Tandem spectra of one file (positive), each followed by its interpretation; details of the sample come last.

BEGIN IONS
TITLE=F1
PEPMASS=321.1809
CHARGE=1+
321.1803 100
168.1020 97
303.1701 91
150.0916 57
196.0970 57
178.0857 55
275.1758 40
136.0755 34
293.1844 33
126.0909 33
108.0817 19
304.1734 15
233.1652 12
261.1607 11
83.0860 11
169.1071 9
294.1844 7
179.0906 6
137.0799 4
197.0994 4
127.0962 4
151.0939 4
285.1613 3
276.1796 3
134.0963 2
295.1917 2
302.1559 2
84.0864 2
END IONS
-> Likely formula C17H24N2O4 ([M+H]+, ion C17H25N2O4+). Retention time: 3.5 min.
Peak formulas, by exact mass: 321.1803 = precursor; 303.1701 = C17H23N2O3+ (H2O lost); 293.1844 = C16H25N2O3+ (CO lost); 275.1758 = C16H23N2O2+ (CH2O2 lost); 261.1607 = C15H21N2O2+ (C2H4O2 lost); 233.1652 = C14H21N2O+ (C3H4O3 lost); 196.0970 = C10H14NO3+ (C7H11NO lost); 178.0857 = C10H12NO2+ (C7H13NO2 lost); 168.1020 = C9H14NO2+ (C8H11NO2 lost); 150.0916 = C9H12NO+ (C8H13NO3 lost); 136.0755 = C8H10NO+ (C9H15NO3 lost); 126.0909 = C7H12NO+ (C10H13NO3 lost); 83.0860 = C6H11+

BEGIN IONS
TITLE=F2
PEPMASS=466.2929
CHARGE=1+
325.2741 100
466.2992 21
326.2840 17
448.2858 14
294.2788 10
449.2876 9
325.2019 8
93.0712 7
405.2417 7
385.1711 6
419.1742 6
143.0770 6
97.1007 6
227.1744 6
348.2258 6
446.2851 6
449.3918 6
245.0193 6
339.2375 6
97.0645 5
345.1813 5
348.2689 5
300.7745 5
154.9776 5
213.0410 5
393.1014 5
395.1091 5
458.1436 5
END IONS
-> lysophosphatidylethanolamine; LPE 17:1; C22H44NO7P; [M+H]+. Retention time: 5.7 min.
Peak formulas, by exact mass: 405.2417 = C20H38O6P+ (C2H7NO lost); 325.2741 = C20H37O3+ (C2H8NO4P lost); 294.2788 = C19H36NO+ (C3H9O6P lost); 97.1007 = C7H13+; 97.0645 = C6H9O+

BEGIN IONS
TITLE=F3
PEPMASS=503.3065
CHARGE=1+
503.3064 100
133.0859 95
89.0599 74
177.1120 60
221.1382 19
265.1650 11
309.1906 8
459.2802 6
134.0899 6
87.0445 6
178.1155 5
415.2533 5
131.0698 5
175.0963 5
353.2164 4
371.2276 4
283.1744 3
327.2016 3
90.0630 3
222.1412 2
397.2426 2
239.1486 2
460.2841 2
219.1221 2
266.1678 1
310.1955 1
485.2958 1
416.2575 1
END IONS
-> Putatively undecaethylene glycol (C22H46O12, [M+H]+): OCCOCCOCCOCCOCCOCCOCCOCCOCCOCCOCCO. (Organic oxygen compounds > Organooxygen compounds). Retention time: 2.8 min.
Peak formulas, by exact mass: 503.3064 = precursor; 327.2016 = C14H31O8+ from *OCCOCCOCCOCCOCCOCCOCCO; 283.1744 = C12H27O7+ from *OCCOCCOCCOCCOCCOCCO; 265.1650 = C12H25O6+ from *CCOCCOCCOCCOCCOCCO; 239.1486 = C10H23O6+ from *OCCOCCOCCOCCOCCO; 221.1382 = C10H21O5+ from *CCOCCOCCOCCOCCO; 177.1120 = C8H17O4+ from *CCOCCOCCOCCO; 175.0963 = C8H15O4+; 133.0859 = C6H13O3+ from *CCOCCOCCO; 131.0698 = C6H11O3+; 89.0599 = C4H9O2+ from *CCOCCO; 87.0445 = C4H7O2+

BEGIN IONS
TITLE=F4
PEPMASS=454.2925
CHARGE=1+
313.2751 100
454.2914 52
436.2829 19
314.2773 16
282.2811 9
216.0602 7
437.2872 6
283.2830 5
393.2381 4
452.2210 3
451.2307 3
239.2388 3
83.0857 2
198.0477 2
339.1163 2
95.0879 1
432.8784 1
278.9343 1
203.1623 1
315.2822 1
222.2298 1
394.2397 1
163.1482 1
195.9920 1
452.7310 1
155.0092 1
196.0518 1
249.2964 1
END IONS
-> [M+H]+ of LPE 16:0, C21H44NO7P (rule-based lipid annotation). Retention time: 5.8 min.
Peak formulas, by exact mass: 454.2914 = precursor; 436.2829 = C21H43NO6P+ (H2O lost); 393.2381 = C19H38O6P+ (C2H7NO lost)

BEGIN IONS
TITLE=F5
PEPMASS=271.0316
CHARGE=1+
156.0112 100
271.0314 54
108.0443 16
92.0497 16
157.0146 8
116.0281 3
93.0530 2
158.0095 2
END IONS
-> Putatively sulfamethizole (C9H10N4O2S2, [M+H]+): Cc1nnc(NS(=O)(=O)c2ccc(N)cc2)s1. Compound class: Benzenoids / Benzene and substituted derivatives. Retention time: 2.5 min.
Peak formulas, by exact mass: 271.0314 = precursor; 158.0095 = C6H8NS2+ (C3H3N3O2 lost); 156.0112 = C6H6NO2S+ from *S(=O)(=O)c1ccc(N)cc1; 116.0281 = C3H6N3S+ (C6H5NO2S lost); 108.0443 = C6H6NO+ (C3H5N3OS2 lost); 92.0497 = C6H6N+ from *c1ccc(N)cc1

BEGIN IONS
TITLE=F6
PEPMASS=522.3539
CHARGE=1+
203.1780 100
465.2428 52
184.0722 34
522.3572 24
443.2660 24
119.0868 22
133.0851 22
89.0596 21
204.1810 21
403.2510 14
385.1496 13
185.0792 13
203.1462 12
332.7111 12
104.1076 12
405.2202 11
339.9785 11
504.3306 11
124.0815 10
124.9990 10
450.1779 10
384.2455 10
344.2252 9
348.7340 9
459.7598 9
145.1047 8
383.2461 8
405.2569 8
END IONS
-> Lipid: LPC 18:1 (C26H52NO7P, [M+H]+). Retention time: 6.0 min.
Peak formulas, by exact mass: 522.3572 = precursor; 405.2569 = C24H38O3P+ (C2H15NO4 lost); 203.1780 = C15H23+; 184.0722 = C5H15NO4P+; 124.9990 = C2H6O4P+; 104.1076 = C5H14NO+

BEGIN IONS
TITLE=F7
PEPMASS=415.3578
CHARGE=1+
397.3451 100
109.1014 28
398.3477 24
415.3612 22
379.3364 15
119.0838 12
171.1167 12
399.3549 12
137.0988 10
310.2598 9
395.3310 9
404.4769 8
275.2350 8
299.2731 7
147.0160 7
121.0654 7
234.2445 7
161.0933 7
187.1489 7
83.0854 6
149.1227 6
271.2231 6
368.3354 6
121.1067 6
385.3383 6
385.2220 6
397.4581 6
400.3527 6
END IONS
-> The ion is C28H47O2+. Retention time: 8.1 min.
Possible structures for C28H46O2 [M+H]+ (probability): 20% C=C1C(=CC=C2CCCC3(C)C2CCC3C(C)CCC(C)C(C)C)CC(O)CC1O; 7% zymosterol intermediate 1a, CC(C)=CCCC(C)C1CCC2C3=C(CCC21C)C1(C)CCC(O)C(CO)C1CC3; 73% other
Peak formulas, by exact mass: 415.3612 = precursor; 397.3451 = C28H45O+ (H2O lost); 379.3364 = C28H43+ (2 H2O lost); 299.2731 = C22H35+ (C6H12O2 lost); 275.2350 = C19H31O+ (C9H16O lost); 187.1489 = C14H19+; 171.1167 = C13H15+; 121.0654 = C8H9O+; 109.1014 = C8H13+; 83.0854 = C6H11+

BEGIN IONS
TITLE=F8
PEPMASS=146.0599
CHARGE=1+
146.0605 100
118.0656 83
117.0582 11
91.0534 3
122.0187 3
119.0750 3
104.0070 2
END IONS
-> The ion is C9H8NO+. Retention time: 3.0 min.
Peak formulas, by exact mass: 146.0605 = precursor; 118.0656 = C8H8N+ (CO lost)

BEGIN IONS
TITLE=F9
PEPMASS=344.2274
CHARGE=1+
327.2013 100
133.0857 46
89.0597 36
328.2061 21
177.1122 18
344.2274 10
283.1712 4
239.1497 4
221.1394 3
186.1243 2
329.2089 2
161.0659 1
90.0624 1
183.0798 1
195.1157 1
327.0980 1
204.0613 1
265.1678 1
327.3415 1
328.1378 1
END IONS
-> Best structure, with high confidence: heptaethylene glycol, OCCOCCOCCOCCOCCOCCOCCO (C14H30O8, [M+NH4]+). Likely class: Organooxygen compounds. Retention time: 2.3 min.
Possible structures for C14H30O8 [M+NH4]+ (probability): 97% heptaethylene glycol, OCCOCCOCCOCCOCCOCCOCCO; 3% other
Peak formulas, by exact mass: 344.2274 = precursor; 327.2013 = C14H31O8+ (NH3 lost); 177.1122 = C8H17O4+ from *CCOCCOCCOCCO; 133.0857 = C6H13O3+ from *CCOCCOCCO; 89.0597 = C4H9O2+ from *CCOCCO

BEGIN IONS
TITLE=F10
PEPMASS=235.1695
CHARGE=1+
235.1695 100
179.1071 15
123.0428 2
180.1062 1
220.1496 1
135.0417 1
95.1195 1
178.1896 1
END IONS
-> Best structure, with high confidence: 3,5-Ditert-butyl-4-hydroxybenzaldehyde, CC(C)(C)c1cc(C=O)cc(C(C)(C)C)c1O (C15H22O2, [M+H]+). Retention time: 5.9 min.
Possible structures for C15H22O2 [M+H]+ (probability): 91% 3,5-Ditert-butyl-4-hydroxybenzaldehyde, CC(C)(C)c1cc(C=O)cc(C(C)(C)C)c1O; 5% 3,5-Di-tert-butylsalicylaldehyde, CC(C)(C)c1cc(C=O)c(O)c(C(C)(C)C)c1; 4% other
Peak formulas, by exact mass: 235.1695 = precursor; 179.1071 = C11H15O2+ from *c1cc(C=O)cc(C(C)(C)C)c1O; 123.0428 = C7H7O2+ (C8H16 lost)

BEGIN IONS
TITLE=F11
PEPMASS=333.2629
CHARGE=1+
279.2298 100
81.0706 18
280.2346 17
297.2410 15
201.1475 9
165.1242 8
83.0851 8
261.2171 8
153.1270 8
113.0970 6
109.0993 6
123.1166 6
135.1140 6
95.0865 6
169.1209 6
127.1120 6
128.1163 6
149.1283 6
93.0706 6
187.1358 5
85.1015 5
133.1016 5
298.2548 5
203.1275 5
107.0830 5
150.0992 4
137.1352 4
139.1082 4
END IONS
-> Likely formula C18H36O5 ([M+H]+, ion C18H37O5+). Likely class: Fatty Acyls. Retention time: 4.8 min.
Possible structures for C18H36O5 [M+H]+ (probability): 9% 10,11,12-trihydroxyoctadecanoic acid, CCCCCCC(O)C(O)C(O)CCCCCCCCC(=O)O; 4% 9,11,12-trihydroxyoctadecanoic acid, CCCCCCC(O)C(O)CC(O)CCCCCCCC(=O)O; 4% 9,10,12-trihydroxyoctadecanoic acid, CCCCCCC(O)CC(O)C(O)CCCCCCCC(=O)O; 3% Isophloionolic acid, O=C(O)CCCCCCCC(O)C(O)CCCCCCCCO; 80% other
Peak formulas, by exact mass: 297.2410 = C18H33O3+ (2 H2O lost); 279.2298 = C18H31O2+ (3 H2O lost); 203.1275 = C10H19O4+ (C8H18O lost); 201.1475 = C11H21O3+ (C7H16O2 lost); 153.1270 = C10H17O+ (C8H20O4 lost); 133.1016 = C10H13+; 127.1120 = C8H15O+; 123.1166 = C9H15+; 93.0706 = C7H9+; 85.1015 = C6H13+; 83.0851 = C6H11+; 81.0706 = C6H9+

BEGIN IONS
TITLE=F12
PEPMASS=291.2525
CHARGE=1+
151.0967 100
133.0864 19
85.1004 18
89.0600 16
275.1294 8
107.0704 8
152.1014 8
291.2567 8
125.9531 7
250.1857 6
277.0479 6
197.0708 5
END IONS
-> Likely formula C16H34O4 ([M+H]+, ion C16H35O4+). Likely class: Organooxygen compounds. Retention time: 5.8 min.
Possible structures for C16H34O4 [M+H]+ (probability): 30% 2-[2-(2-decoxyethoxy)ethoxy]ethanol, CCCCCCCCCCOCCOCCOCCO; 16% 2-[2-[2-(8-methylnonoxy)ethoxy]ethoxy]ethanol, CC(C)CCCCCCCOCCOCCOCCO; 6% 2-[2-[2-(7-methylnonoxy)ethoxy]ethoxy]ethanol, CCC(C)CCCCCCOCCOCCOCCO; 6% 2-[2-[2-(3-methylnonoxy)ethoxy]ethoxy]ethanol, CCCCCCC(C)CCOCCOCCOCCO; 42% other
Peak formulas, by exact mass: 151.0967 = C6H15O4+ (C10H20 lost); 107.0704 = C4H11O3+ (C12H24O lost); 85.1004 = C6H13+

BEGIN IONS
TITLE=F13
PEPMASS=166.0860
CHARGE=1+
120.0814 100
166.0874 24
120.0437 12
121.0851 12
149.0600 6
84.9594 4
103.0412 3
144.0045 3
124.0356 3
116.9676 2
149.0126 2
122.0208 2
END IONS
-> Best structure, with high confidence: Phenylalanine, NC(Cc1ccccc1)C(=O)O (C9H11NO2, [M+H]+). Likely class: Carboxylic acids and derivatives. Retention time: 0.6 min.
Possible structures for C9H11NO2 [M+H]+ (probability): 90% Phenylalanine, NC(Cc1ccccc1)C(=O)O; 10% other
Peak formulas, by exact mass: 166.0874 = precursor; 149.0600 = C9H9O2+ (NH3 lost); 120.0814 = C8H10N+ phenylalanine immonium; 120.0437 = C7H6NO+ (C2H6O lost)

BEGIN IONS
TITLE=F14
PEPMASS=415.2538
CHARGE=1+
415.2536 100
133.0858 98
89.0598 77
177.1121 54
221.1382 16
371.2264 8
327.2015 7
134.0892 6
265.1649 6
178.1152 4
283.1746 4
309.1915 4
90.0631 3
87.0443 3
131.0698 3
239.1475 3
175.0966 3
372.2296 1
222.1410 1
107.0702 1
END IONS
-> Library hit: Nonaethylene glycol; C18H38O10; [M+H]+; C(COCCOCCOCCOCCOCCO)OCCOCCOCCO. Class: Organic oxygen compounds / Organooxygen compounds. Retention time: 2.6 min.
Peak formulas, by exact mass: 415.2536 = precursor; 371.2264 = C16H35O9+ (C2H4O lost); 327.2015 = C14H31O8+ from *OCCOCCOCCOCCOCCOCCOCCO; 309.1915 = C14H29O7+ from *CCOCCOCCOCCOCCOCCOCCO; 283.1746 = C12H27O7+ from *OCCOCCOCCOCCOCCOCCO; 265.1649 = C12H25O6+ from *CCOCCOCCOCCOCCOCCO; 239.1475 = C10H23O6+ from *OCCOCCOCCOCCOCCO; 221.1382 = C10H21O5+ from *CCOCCOCCOCCOCCO; 177.1121 = C8H17O4+ from *CCOCCOCCOCCO; 175.0966 = C8H15O4+; 133.0858 = C6H13O3+ from *CCOCCOCCO; 131.0698 = C6H11O3+; 107.0702 = C4H11O3+ from *OCCOCCO; 89.0598 = C4H9O2+ from *CCOCCO; 87.0443 = C4H7O2+

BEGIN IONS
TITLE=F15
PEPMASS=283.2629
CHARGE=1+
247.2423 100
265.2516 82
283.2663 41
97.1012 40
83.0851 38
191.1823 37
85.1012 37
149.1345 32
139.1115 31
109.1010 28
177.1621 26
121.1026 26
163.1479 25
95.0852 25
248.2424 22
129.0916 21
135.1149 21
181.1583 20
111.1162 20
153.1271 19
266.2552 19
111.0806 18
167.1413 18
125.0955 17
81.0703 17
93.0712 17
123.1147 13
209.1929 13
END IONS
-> The ion is C18H35O2+. Retention time: 6.5 min.
Peak formulas, by exact mass: 265.2516 = C18H33O+ (H2O lost); 247.2423 = C18H31+ (2 H2O lost); 181.1583 = C12H21O+ (C6H14O lost); 153.1271 = C10H17O+ (C8H18O lost); 139.1115 = C9H15O+ (C9H20O lost); 129.0916 = C7H13O2+ (C11H22 lost); 125.0955 = C8H13O+ (C10H22O lost); 111.1162 = C8H15+ (C10H20O2 lost); 111.0806 = C7H11O+ (C11H24O lost); 109.1010 = C8H13+ (C10H22O2 lost); 97.1012 = C7H13+ (C11H22O2 lost); 95.0852 = C7H11+ (C11H24O2 lost); 85.1012 = C6H13+ (C12H22O2 lost); 83.0851 = C6H11+; 81.0703 = C6H9+

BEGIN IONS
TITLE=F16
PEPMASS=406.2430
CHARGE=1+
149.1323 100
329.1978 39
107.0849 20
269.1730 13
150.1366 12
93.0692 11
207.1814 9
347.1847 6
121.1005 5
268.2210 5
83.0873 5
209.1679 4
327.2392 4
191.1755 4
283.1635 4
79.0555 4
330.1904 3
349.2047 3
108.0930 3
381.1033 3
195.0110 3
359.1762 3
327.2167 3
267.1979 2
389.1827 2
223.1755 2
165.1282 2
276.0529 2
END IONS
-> Likely formula C19H32O8 ([M+NH4]+, ion C19H36NO8+). Likely class: Carboxylic acids and derivatives. Retention time: 5.2 min.
Peak formulas, by exact mass: 269.1730 = C15H25O4+ (C4H11NO4 lost); 149.1323 = C11H17+; 121.1005 = C9H13+; 107.0849 = C8H11+; 93.0692 = C7H9+

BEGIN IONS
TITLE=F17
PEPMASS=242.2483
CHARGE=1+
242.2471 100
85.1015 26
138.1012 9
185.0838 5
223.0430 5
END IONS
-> The ion is C15H32NO+. Retention time: 7.0 min.
Peak formulas, by exact mass: 242.2471 = precursor; 85.1015 = C6H13+ (C9H19NO lost)

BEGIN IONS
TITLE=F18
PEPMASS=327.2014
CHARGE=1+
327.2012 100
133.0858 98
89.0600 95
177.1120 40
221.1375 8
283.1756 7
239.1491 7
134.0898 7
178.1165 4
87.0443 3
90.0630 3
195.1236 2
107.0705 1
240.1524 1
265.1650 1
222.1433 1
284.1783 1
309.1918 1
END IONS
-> The ion is C14H31O8+. Likely class: Organooxygen compounds. Retention time: 2.3 min.
Peak formulas, by exact mass: 327.2012 = precursor; 283.1756 = C12H27O7+ (C2H4O lost); 239.1491 = C10H23O6+ (C4H8O2 lost); 221.1375 = C10H21O5+ (C4H10O3 lost); 177.1120 = C8H17O4+ (C6H14O4 lost); 133.0858 = C6H13O3+ (C8H18O5 lost); 89.0600 = C4H9O2+

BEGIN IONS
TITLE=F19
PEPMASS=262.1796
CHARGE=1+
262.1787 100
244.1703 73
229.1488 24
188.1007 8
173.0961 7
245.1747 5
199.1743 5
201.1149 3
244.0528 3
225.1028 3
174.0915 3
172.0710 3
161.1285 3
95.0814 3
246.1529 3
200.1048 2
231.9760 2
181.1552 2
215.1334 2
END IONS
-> The ion is C16H24NO2+. Retention time: 5.6 min.
Possible structures for C16H23NO2 [M+H]+ (probability): 14% Acrifoline, CC1CC23C4=CCCN2CCCC3C(O)CC4C1=O; 9% CC1=CC2CC(=O)C3CCCN4CCCC2(O)C34C1; 6% O=C1CC2C=C(CO)CC34C1CCCN3CCCC24; 3% CC1CC2=CC(=O)C3CCCN4CCCC23C4(O)C1; 68% other
Peak formulas, by exact mass: 262.1787 = precursor; 244.1703 = C16H22NO+ (H2O lost); 173.0961 = C12H13O+ (C4H11NO lost)

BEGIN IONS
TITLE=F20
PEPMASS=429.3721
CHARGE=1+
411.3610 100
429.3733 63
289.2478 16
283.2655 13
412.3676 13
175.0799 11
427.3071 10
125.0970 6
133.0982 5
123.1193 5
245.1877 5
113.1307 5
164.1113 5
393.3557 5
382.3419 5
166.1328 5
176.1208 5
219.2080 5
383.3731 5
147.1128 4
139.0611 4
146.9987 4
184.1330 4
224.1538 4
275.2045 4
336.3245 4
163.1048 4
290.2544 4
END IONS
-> The ion is C29H49O2+. Retention time: 8.2 min.
Peak formulas, by exact mass: 429.3733 = precursor; 412.3676 = C29H48O+•; 411.3610 = C29H47O+ (H2O lost)

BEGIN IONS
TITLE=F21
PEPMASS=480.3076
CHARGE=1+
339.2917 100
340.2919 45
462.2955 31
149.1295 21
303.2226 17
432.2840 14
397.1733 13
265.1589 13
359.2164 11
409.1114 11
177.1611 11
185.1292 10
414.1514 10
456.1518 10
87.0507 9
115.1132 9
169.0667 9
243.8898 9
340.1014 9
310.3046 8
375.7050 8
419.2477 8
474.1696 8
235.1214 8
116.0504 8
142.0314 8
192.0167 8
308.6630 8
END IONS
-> lysophosphatidylethanolamine; LPE 18:1; C23H46NO7P; [M+H]+. Retention time: 5.9 min.
Peak formulas, by exact mass: 462.2955 = C23H45NO6P+ (H2O lost); 432.2840 = C22H43NO5P+ (CH4O2 lost); 359.2164 = C15H36O7P+ (C8H11N lost)

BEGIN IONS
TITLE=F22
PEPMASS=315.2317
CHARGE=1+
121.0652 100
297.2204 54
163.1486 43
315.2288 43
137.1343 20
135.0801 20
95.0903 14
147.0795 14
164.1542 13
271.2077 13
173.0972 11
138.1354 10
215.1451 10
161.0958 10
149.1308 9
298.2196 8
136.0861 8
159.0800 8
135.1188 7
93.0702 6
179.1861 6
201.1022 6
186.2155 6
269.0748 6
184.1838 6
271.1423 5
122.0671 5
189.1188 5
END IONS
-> Likely formula C21H30O2 ([M+H]+, ion C21H31O2+). Likely class: Steroids and steroid derivatives. Retention time: 4.9 min.
Possible structures for C21H30O2 [M+H]+ (probability): 11% CC(O)C1CCC2C3CCC4=CC(=O)C=CC4(C)C3CCC12C (in silico); 6% CCC1(O)CCC2C3CCC4=CC(=O)C=CC4(C)C3CCC21C; 83% other
Peak formulas, by exact mass: 315.2288 = precursor; 297.2204 = C21H29O+ (H2O lost); 163.1486 = C12H19+ (C9H12O2 lost); 161.0958 = C11H13O+ (C10H18O lost); 159.0800 = C11H11O+ (C10H20O lost); 147.0795 = C10H11O+ (C11H20O lost); 135.0801 = C9H11O+ (C12H20O lost); 121.0652 = C8H9O+ (C13H22O lost); 93.0702 = C7H9+

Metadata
Species: Homo sapiens
MS platform: maXis impact HD
Preparation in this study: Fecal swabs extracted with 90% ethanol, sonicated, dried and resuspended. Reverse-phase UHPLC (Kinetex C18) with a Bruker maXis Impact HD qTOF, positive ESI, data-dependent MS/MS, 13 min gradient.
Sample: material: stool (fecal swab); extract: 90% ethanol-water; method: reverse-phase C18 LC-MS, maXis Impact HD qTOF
Data set: American Gut Phase 1 - Metabolomics
